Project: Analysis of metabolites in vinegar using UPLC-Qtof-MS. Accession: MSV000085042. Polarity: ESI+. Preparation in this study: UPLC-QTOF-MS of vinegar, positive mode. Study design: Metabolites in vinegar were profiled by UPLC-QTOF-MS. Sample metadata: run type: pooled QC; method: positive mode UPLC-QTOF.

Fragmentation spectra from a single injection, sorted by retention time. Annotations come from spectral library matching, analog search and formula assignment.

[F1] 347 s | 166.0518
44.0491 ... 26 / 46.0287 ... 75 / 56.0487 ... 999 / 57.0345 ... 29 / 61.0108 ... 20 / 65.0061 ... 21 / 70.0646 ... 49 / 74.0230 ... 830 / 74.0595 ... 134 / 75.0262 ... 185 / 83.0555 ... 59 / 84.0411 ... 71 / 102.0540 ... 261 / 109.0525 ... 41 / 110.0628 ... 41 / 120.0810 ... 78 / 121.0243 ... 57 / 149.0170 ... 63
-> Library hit: Methionine sulfoxide; C5H11NO3S; [M+H]+; C[S+]([O-])CCC(N)C(=O)O. Compound class: Organic acids and derivatives > Carboxylic acids and derivatives.
Peak formulas, by exact mass: 102.0540 = C4H8NO2+; 74.0230 = C2H4NO2+; 56.0487 = C3H6N+; 46.0287 = CH4NO+

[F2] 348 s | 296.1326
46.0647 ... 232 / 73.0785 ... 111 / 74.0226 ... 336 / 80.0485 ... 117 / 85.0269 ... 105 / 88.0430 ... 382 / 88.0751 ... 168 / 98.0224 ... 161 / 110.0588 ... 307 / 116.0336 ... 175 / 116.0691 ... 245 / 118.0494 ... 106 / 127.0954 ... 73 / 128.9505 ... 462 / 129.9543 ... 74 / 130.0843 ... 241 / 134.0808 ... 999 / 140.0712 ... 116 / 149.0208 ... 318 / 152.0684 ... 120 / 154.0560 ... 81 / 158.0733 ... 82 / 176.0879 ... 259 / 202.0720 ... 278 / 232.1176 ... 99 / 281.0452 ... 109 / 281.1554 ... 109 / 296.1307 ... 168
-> Ion formula C11H22NO8+; adduct and structure open. Another ion of the same compound would help confirm this.
Peak formulas, by exact mass: 296.1307 = precursor; 232.1176 = C10H18NO5+; 202.0720 = C8H12NO5+; 152.0684 = C8H10NO2+; 149.0208 = C8H5O3+; 140.0712 = C7H10NO2+; 134.0808 = C5H12NO3+; 130.0843 = C6H12NO2+; 118.0494 = C4H8NO3+; 116.0691 = C5H10NO2+; 116.0336 = C4H6NO3+; 110.0588 = C6H8NO+; 98.0224 = C4H4NO2+; 88.0751 = C4H10NO+; 85.0269 = C4H5O2+; 80.0485 = C5H6N+; 74.0226 = C2H4NO2+; 46.0647 = C2H8N+

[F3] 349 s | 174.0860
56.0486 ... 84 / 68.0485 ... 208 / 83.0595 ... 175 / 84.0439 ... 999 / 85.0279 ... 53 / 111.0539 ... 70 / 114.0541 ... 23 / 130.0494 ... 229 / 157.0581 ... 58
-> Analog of Glycyl-L-glutamine (NCC(=O)NC(CCC(N)=O)C(=O)O); mass difference -30.0106, -CH2O. (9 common, 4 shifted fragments) So [M+H]+ of C6H11N3O3. Treat the relationship as a lead only.
Peak formulas, by exact mass: 130.0494 = C5H8NO3+; 114.0541 = C5H8NO2+; 111.0539 = C5H7N2O+; 85.0279 = C4H5O2+; 84.0439 = C4H6NO+; 83.0595 = C4H7N2+; 68.0485 = C4H6N+; 56.0486 = C3H6N+

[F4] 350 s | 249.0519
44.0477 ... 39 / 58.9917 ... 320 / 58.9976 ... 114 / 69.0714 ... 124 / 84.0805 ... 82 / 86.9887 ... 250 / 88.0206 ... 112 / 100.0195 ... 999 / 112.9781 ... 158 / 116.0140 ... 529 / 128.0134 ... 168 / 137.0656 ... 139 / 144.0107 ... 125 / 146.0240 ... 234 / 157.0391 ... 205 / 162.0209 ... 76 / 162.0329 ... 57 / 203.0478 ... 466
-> Ion C8H13N2O5S+, likely [M+H]+ of C8H12N2O5S; structure open. Class: Carboxylic acids and derivatives.
Candidates for C8H12N2O5S [M+H]+, with the chance of each: CC1(C(=O)O)NC(C(=O)NCC(=O)O)CS1 (in silico) 17%; O=C(O)CNC(=O)C1CSCC(C(=O)O)N1 (in silico) 3%; not listed 80%
Peak formulas, by exact mass: 203.0478 = C7H11N2O3S+; 162.0209 = C5H8NO3S+; 144.0107 = C5H6NO2S+; 112.9781 = C3HN2OS+; 88.0206 = C3H6NS+; 86.9887 = C3H3OS+; 84.0805 = C5H10N+; 69.0714 = C5H9+

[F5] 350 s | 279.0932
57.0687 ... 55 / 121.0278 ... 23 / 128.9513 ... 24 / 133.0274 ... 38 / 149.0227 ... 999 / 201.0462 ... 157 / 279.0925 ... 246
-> Ion formula C11H16N2NaO5+; adduct and structure open. Another ion of the same compound would help confirm this.
Peak formulas, by exact mass: 279.0925 = precursor; 201.0462 = C5H10N2NaO5+; 149.0227 = C8H5O3+; 57.0687 = C4H9+

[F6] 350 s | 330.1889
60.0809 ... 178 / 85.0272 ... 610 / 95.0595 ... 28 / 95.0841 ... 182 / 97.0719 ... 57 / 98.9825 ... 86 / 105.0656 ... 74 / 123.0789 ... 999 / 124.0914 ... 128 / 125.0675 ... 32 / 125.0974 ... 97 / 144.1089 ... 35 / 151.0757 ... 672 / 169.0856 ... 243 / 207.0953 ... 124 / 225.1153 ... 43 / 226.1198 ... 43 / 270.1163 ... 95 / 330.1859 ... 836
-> acylcarnitine; CAR 9:2;O2; C16H27NO6; [M+H]+.
Peak formulas, by exact mass: 330.1859 = precursor; 226.1198 = C15H16NO+; 169.0856 = C9H13O3+; 151.0757 = C9H11O2+; 125.0974 = C8H13O+; 123.0789 = C8H11O+; 95.0841 = C7H11+; 85.0272 = C4H5O2+; 60.0809 = C3H10N+

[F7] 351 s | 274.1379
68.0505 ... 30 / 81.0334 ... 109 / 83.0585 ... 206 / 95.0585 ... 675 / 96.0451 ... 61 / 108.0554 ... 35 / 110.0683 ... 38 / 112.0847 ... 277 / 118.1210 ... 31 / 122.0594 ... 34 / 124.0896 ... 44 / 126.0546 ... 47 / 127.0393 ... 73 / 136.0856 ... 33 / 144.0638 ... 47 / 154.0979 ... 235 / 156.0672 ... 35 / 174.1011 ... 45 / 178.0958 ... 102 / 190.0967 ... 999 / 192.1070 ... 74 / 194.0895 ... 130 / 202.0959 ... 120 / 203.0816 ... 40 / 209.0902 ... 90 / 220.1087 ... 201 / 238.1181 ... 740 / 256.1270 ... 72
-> Ion C11H20N3O5+, likely [M+H]+ of C11H19N3O5; structure open.
Candidates for C11H19N3O5 [M+H]+, with the chance of each: O=CC(NCCc1c[nH]cn1)C(O)C(O)C(O)CO (in silico) 8%; O=C(CNCCc1cnc[nH]1)C(O)C(O)C(O)CO (in silico) 5%; not listed 87%
Peak formulas, by exact mass: 256.1270 = C11H18N3O4+; 238.1181 = C11H16N3O3+; 220.1087 = C11H14N3O2+; 209.0902 = C10H13N2O3+; 203.0816 = C11H11N2O2+; 202.0959 = C11H12N3O+; 190.0967 = C10H12N3O+; 178.0958 = C9H12N3O+; 174.1011 = C10H12N3+; 154.0979 = C7H12N3O+; 144.0638 = C6H10NO3+; 127.0393 = C6H7O3+; 126.0546 = C6H8NO2+; 112.0847 = C5H10N3+; 96.0451 = C5H6NO+; 95.0585 = C5H7N2+; 83.0585 = C4H7N2+; 81.0334 = C5H5O+

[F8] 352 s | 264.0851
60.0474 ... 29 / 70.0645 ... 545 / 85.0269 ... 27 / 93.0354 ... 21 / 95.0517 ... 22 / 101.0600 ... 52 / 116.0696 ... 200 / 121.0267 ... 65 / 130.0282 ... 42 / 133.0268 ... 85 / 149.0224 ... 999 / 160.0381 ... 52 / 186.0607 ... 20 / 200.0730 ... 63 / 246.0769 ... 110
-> Ion C13H14NO5+, likely [M+H]+ of C13H13NO5; structure open. Class: Carboxylic acids and derivatives.
Candidates for C13H13NO5 [M+H]+, with the chance of each: O=C(O)c1ccccc1C(=O)N1CCCC1C(=O)O (in silico) 22%; not listed 78%
Peak formulas, by exact mass: 246.0769 = C13H12NO4+; 160.0381 = C9H6NO2+; 149.0224 = C8H5O3+; 133.0268 = C8H5O2+; 121.0267 = C7H5O2+; 116.0696 = C5H10NO2+; 101.0600 = C5H9O2+; 70.0645 = C4H8N+

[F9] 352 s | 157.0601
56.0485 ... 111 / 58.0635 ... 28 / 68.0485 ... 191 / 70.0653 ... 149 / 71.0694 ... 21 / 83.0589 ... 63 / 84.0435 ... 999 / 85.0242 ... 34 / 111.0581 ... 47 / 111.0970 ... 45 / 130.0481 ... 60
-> Level 3: related to the [M+H]+ ion of N-carbamyl-glutamine, NC(=O)NC(CCC(=O)O)C(=O)O, with -H2O2 (-34.0055 Da). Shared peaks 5, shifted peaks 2. Likely C6H8N2O3, observed as [M+H]+. Treat the relationship as a lead only.
Peak formulas, by exact mass: 130.0481 = C5H8NO3+; 84.0435 = C4H6NO+; 68.0485 = C4H6N+; 56.0485 = C3H6N+

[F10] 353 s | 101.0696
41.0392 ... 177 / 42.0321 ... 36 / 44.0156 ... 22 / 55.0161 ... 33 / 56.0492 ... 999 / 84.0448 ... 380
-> Ion formula C4H9N2O+; adduct and structure open.
Peak formulas, by exact mass: 84.0448 = C4H6NO+; 56.0492 = C3H6N+; 41.0392 = C3H5+

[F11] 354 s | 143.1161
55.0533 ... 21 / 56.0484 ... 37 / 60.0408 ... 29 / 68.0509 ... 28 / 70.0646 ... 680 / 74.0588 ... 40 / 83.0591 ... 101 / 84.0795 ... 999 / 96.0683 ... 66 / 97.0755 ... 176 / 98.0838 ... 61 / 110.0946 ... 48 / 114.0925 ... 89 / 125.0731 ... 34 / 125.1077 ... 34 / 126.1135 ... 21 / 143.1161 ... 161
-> Ion C7H15N2O+, likely [M+H]+ of C7H14N2O; structure open.
Peak formulas, by exact mass: 143.1161 = precursor; 114.0925 = C6H12NO+; 97.0755 = C5H9N2+; 84.0795 = C5H10N+; 83.0591 = C4H7N2+; 70.0646 = C4H8N+

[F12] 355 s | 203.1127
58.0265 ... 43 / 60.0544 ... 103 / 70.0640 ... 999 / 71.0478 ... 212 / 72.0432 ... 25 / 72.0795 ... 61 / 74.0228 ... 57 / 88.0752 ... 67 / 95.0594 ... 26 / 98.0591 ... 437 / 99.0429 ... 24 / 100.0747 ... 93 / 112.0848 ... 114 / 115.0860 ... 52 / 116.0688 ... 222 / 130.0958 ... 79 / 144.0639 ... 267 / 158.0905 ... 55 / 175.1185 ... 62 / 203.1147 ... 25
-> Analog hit: Arg-C5:0 | CCCCC(=O)NC(CCCNC(=N)N)C(=O)O | [M+H]+ | delta -56.0626 | -C4H8. (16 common, 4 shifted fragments) So [M+H]+ of C7H14N4O3. The scaffold is a hypothesis.
Peak formulas, by exact mass: 203.1147 = precursor; 175.1185 = C6H15N4O2+; 158.0905 = C6H12N3O2+; 144.0639 = C6H10NO3+; 130.0958 = C5H12N3O+; 115.0860 = C5H11N2O+; 112.0848 = C5H10N3+; 100.0747 = C5H10NO+; 99.0429 = C5H7O2+; 98.0591 = C5H8NO+; 95.0594 = C5H7N2+; 88.0752 = C4H10NO+; 74.0228 = C2H4NO2+; 72.0795 = C4H10N+; 71.0478 = C4H7O+; 70.0640 = C4H8N+

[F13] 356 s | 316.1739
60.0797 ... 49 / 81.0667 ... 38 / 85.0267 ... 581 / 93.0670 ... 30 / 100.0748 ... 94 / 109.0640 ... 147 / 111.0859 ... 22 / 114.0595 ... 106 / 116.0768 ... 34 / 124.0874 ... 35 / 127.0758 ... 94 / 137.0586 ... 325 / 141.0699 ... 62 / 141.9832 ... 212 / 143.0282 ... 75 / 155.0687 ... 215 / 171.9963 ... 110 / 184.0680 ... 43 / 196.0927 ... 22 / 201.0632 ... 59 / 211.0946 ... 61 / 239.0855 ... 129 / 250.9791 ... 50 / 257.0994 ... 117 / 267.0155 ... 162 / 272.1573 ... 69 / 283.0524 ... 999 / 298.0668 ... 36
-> [M+H]+ of CAR 8:2;O2, C15H25NO6 (rule-based lipid annotation).
Peak formulas, by exact mass: 257.0994 = C12H17O6+; 211.0946 = C11H15O4+; 155.0687 = C8H11O3+; 141.0699 = C11H9+; 137.0586 = C8H9O2+; 127.0758 = C7H11O2+; 109.0640 = C7H9O+; 100.0748 = C5H10NO+; 85.0267 = C4H5O2+; 60.0797 = C3H10N+

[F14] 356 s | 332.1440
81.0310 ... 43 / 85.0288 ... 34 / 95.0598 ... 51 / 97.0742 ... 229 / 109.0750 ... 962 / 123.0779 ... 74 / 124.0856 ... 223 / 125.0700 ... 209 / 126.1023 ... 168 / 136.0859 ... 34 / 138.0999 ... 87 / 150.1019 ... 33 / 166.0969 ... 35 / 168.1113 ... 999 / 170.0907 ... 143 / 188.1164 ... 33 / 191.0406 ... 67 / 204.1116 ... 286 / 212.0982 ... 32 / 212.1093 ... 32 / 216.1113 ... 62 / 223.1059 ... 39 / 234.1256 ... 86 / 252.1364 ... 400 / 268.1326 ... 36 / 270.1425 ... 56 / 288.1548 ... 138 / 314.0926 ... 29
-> Ion C13H22N3O7+, likely [M+H]+ of C13H21N3O7; structure open.
Candidates for C13H21N3O7 [M+H]+, with the chance of each: Cn1cnc(CC(NCC(=O)C(O)C(O)C(O)CO)C(=O)O)c1 (in silico) 8%; Cn1cnc(CC(NCC2(O)OC(CO)C(O)C2O)C(=O)O)c1 (in silico) 4%; not listed 88%
Peak formulas, by exact mass: 288.1548 = C12H22N3O5+; 270.1425 = C12H20N3O4+; 216.1113 = C12H14N3O+; 204.1116 = C11H14N3O+; 170.0907 = C7H12N3O2+; 168.1113 = C8H14N3O+; 126.1023 = C6H12N3+; 125.0700 = C6H9N2O+; 124.0856 = C6H10N3+; 109.0750 = C6H9N2+; 97.0742 = C5H9N2+; 95.0598 = C5H7N2+

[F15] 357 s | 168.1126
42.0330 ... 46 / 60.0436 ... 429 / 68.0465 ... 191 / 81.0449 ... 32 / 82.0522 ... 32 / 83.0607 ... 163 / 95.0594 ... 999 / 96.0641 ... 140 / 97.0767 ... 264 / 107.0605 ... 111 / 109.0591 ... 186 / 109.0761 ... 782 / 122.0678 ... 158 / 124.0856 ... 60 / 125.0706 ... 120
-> Ion C8H14N3O+, likely [M+H]+ of C8H13N3O; structure open.
Candidates for C8H13N3O [M+H]+, with the chance of each: 3-(1-methylpyrazol-4-yl)morpholine, Cn1cc(C2COCCN2)cn1 7%; 2-(1-methylpyrazol-4-yl)morpholine, Cn1cc(C2CNCCO2)cn1 5%; not listed 88%
Peak formulas, by exact mass: 125.0706 = C6H9N2O+; 124.0856 = C6H10N3+; 109.0761 = C6H9N2+; 107.0605 = C6H7N2+; 97.0767 = C5H9N2+; 95.0594 = C5H7N2+; 83.0607 = C4H7N2+; 60.0436 = C2H6NO+; 42.0330 = C2H4N+

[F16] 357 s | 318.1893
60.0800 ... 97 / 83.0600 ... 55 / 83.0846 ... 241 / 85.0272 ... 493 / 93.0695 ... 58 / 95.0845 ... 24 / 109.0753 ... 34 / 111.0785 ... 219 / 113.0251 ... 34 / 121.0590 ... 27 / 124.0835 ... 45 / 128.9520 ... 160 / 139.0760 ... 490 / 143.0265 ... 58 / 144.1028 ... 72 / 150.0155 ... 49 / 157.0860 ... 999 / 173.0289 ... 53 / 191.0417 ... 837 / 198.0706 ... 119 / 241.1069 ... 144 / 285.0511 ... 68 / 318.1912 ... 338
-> Fragments are those of a acylcarnitine. Mass fits CAR 8:1;O2, C15H27NO6, as [M+H]+.
Peak formulas, by exact mass: 318.1912 = precursor; 241.1069 = C12H17O5+; 157.0860 = C8H13O3+; 144.1028 = C7H14NO2+; 139.0760 = C8H11O2+; 111.0785 = C7H11O+; 93.0695 = C7H9+; 85.0272 = C4H5O2+; 83.0846 = C6H11+; 60.0800 = C3H10N+

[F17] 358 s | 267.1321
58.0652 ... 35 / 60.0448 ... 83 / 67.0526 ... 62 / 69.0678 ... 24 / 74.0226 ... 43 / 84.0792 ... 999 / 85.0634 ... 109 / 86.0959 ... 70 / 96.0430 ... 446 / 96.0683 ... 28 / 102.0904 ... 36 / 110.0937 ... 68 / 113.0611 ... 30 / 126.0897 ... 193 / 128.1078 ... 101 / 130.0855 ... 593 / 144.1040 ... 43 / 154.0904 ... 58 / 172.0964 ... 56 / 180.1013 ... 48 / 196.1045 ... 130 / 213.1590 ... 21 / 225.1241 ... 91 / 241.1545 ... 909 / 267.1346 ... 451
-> Ion formula C13H19N2O4+; adduct and structure open.
Candidates for C13H18N2O4 [M+H]+, with the chance of each: CC(=O)NC(CCCCn1ccc(=O)cc1)C(=O)O (in silico) 12%; CC(=O)NC(CCCC[n+]1cccc(O)c1)C(=O)[O-] (in silico) 3%; not listed 85%
Peak formulas, by exact mass: 267.1346 = precursor; 225.1241 = C11H17N2O3+; 180.1013 = C10H14NO2+; 172.0964 = C8H14NO3+; 130.0855 = C6H12NO2+; 128.1078 = C7H14NO+; 126.0897 = C7H12NO+; 96.0430 = C5H6NO+; 86.0959 = C5H12N+; 85.0634 = C5H9O+; 84.0792 = C5H10N+; 74.0226 = C2H4NO2+; 67.0526 = C5H7+; 60.0448 = C2H6NO+

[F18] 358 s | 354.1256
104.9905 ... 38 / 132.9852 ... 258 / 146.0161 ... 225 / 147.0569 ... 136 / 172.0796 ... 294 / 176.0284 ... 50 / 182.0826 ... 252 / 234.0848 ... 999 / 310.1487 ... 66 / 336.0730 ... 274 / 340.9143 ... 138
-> Ion C13H21N3NaO7+, likely [M+Na]+ of C13H21N3O7; structure open. Another ion of the same compound would help confirm this.

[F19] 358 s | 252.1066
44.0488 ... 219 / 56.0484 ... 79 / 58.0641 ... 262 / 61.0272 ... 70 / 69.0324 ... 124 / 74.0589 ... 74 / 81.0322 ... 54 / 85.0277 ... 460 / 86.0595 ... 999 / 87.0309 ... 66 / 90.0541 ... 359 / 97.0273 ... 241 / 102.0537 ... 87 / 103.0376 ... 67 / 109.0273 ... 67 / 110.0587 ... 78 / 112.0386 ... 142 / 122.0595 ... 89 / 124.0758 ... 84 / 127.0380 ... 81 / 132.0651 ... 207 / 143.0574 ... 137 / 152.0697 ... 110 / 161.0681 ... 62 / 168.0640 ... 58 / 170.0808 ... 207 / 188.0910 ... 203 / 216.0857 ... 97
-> Ion C9H18NO7+, likely [M+H]+ of C9H17NO7; structure open.
Candidates for C9H17NO7 [M+H]+, with the chance of each: CC(NC(C=O)C(O)C(O)C(O)CO)C(=O)O 10%; N-(1-deoxy-fructopyranos-1-yl)-alanine betaine, CC(NCC1(O)OCC(O)C(O)C1O)C(=O)O 6%; N-(1-Deoxy-1-fructosyl)alanine, CC(NCC1(O)OC(CO)C(O)C1O)C(=O)O 5%; not listed 79%
Peak formulas, by exact mass: 216.0857 = C9H14NO5+; 188.0910 = C8H14NO4+; 170.0808 = C8H12NO3+; 168.0640 = C8H10NO3+; 152.0697 = C8H10NO2+; 132.0651 = C5H10NO3+; 127.0380 = C6H7O3+; 124.0758 = C7H10NO+; 122.0595 = C7H8NO+; 112.0386 = C5H6NO2+; 110.0587 = C6H8NO+; 109.0273 = C6H5O2+; 103.0376 = C4H7O3+; 102.0537 = C4H8NO2+; 97.0273 = C5H5O2+; 90.0541 = C3H8NO2+; 86.0595 = C4H8NO+; 85.0277 = C4H5O2+; 81.0322 = C5H5O+; 74.0589 = C3H8NO+; 69.0324 = C4H5O+; 61.0272 = C2H5O2+; 58.0641 = C3H8N+; 56.0484 = C3H6N+; 44.0488 = C2H6N+

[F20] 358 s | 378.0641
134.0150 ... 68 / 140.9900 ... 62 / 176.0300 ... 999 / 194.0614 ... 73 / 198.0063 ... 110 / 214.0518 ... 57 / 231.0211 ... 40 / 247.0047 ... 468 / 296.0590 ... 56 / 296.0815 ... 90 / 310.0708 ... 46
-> Unknown.

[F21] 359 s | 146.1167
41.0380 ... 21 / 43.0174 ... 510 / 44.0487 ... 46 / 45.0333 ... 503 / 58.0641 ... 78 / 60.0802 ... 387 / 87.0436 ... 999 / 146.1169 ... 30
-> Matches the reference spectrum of Deoxycarnitine. Formula C7H16NO2, ion [M]+, structure C[N+](C)(C)CCCC(=O)O. Compound class: Fatty Acyls.
Peak formulas, by exact mass: 146.1169 = precursor; 87.0436 = C4H7O2+; 60.0802 = C3H10N+ protonated trimethylamine; 58.0641 = C3H8N+ dimethyliminium; 45.0333 = C2H5O+; 44.0487 = C2H6N+; 43.0174 = C2H3O+; 41.0380 = C3H5+

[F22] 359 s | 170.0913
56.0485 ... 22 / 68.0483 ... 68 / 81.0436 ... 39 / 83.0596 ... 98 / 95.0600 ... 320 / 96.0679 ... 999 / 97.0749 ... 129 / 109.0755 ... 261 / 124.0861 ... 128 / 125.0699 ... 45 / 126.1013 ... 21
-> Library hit: 3-methylhistidine; C7H11N3O2; [M+H]+; Cn1cncc1CC(N)C(=O)O. The isomer 1-Methyl-L-histidine (Cn1cnc(CC(N)C(=O)O)c1) fits about as well. Compound class: Organic acids and derivatives > Carboxylic acids and derivatives.
Peak formulas, by exact mass: 126.1013 = C6H12N3+; 125.0699 = C6H9N2O+; 109.0755 = C6H9N2+; 97.0749 = C5H9N2+; 95.0600 = C5H7N2+; 83.0596 = C4H7N2+; 81.0436 = C4H5N2+; 68.0483 = C4H6N+; 56.0485 = C3H6N+
